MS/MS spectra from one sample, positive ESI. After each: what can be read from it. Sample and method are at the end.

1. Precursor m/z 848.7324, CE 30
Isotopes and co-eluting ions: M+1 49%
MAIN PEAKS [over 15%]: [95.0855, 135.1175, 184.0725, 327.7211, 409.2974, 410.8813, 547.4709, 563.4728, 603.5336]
Unassigned. It comes off at 19.5 min.

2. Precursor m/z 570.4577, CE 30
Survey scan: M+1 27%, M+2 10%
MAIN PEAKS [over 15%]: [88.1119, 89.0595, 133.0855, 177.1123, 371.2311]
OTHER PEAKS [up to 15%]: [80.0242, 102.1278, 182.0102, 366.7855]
Likely formula C29H60O9 ([M+NH4]+, ion C29H64NO9+). Likely class: Organooxygen compounds. It comes off at 19.5 min.
Annotated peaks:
m/z 89.0595 C4H9O2+
m/z 133.0855 C6H13O3+
m/z 177.1123 C8H17O4+
Ranked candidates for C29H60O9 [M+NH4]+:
CCCCCCCCCCCC(C)OCCOCCOCCOCCOCCOCCOCCOCCO, p=0.26
CCCCCCCCCCCCCOCCOCCOCCOCCOCCOCCOCCOCCO, p=0.14
CCCCCCCCCCC(CC)OCCOCCOCCOCCOCCOCCOCCOCCO (in silico), p=0.04
CCCCCCC(CCCCCC)OCCOCCOCCOCCOCCOCCOCCOCCO (in silico), p=0.03
none of these, p=0.53

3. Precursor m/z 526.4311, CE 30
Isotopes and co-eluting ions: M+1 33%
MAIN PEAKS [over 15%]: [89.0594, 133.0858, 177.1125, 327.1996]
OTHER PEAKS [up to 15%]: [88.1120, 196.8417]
Likely formula C27H56O8 ([M+NH4]+, ion C27H60NO8+). Likely class: Organooxygen compounds. It comes off at 19.5 min.
Ranked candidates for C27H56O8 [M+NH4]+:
CCCCCCCCCCCCCOCCOCCOCCOCCOCCOCCOCCO, p=0.19
CCCCCCCCCCCC(C)OCCOCCOCCOCCOCCOCCOCCO (in silico), p=0.10
none of these, p=0.71

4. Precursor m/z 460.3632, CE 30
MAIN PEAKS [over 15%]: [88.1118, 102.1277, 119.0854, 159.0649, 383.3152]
Composition C25H50NO6+; not identified further. It comes off at 19.5 min.
Annotated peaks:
m/z 119.0854 C9H11+
m/z 159.0649 C7H11O4+
m/z 383.3152 C23H43O4+

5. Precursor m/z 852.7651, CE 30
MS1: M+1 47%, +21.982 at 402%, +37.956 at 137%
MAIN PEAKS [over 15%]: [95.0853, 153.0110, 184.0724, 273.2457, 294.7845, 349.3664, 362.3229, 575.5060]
No confident match or formula. It comes off at 19.5 min.

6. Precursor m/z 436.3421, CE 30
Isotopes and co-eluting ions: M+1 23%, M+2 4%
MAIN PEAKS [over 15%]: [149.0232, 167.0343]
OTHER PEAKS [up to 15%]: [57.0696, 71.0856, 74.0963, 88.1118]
Likely formula C26H42O4 ([M+NH4]+, ion C26H46NO4+). It comes off at 19.5 min.
Annotated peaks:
m/z 57.0696 C4H9+
m/z 71.0856 C5H11+
m/z 149.0232 C8H5O3+
m/z 167.0343 C8H7O4+

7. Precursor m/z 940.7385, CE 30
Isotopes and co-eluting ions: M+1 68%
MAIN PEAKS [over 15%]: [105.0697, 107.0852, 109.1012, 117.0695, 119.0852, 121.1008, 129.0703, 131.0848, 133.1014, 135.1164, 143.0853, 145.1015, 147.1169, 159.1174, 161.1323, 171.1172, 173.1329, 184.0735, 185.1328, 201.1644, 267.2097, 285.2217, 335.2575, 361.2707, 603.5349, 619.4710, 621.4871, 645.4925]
Likely formula C61H94O6 ([M+NH4]+, ion C61H98NO6+). Likely class: Glycerolipids. It comes off at 19.5 min.
Annotated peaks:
m/z 105.0697 C8H9+
m/z 107.0852 C8H11+
m/z 109.1012 C8H13+
m/z 117.0695 C9H9+
m/z 119.0852 C9H11+
m/z 121.1008 C9H13+
m/z 129.0703 C10H9+
m/z 131.0848 C10H11+
m/z 133.1014 C10H13+
m/z 135.1164 C10H15+
m/z 143.0853 C11H11+
m/z 145.1015 C11H13+
m/z 147.1169 C11H15+
m/z 159.1174 C12H15+
m/z 161.1323 C12H17+
m/z 171.1172 C13H15+
m/z 173.1329 C13H17+
m/z 184.0735 C9H12O4+•
m/z 185.1328 C14H17+
m/z 201.1644 C15H21+
m/z 267.2097 C20H27+
m/z 285.2217 C20H29O+
m/z 335.2575 C21H35O3+
m/z 603.5349 C39H71O4+
m/z 619.4710 C41H63O4+
m/z 621.4871 C41H65O4+

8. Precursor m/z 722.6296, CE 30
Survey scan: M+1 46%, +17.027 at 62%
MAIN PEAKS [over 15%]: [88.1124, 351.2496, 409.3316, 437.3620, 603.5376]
Composition C44H84NO6+; not identified further. Likely class: Glycerolipids. It comes off at 19.5 min.
Annotated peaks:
m/z 409.3316 C25H45O4+
m/z 437.3620 C27H49O4+
m/z 603.5376 C42H69NO+•

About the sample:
Species: Caenorhabditis elegans
Instrument: Thermo Orbitrap ID-X Tribrid
Genotype: wild type
Method: positive mode lipidomics, C18
Time: day 1 adult
Medium: NGM plates with OP50, 51 mM NaCl
Material: whole worms (day 1 adults)
Run details: sample source: C.Elegans tissue
Study: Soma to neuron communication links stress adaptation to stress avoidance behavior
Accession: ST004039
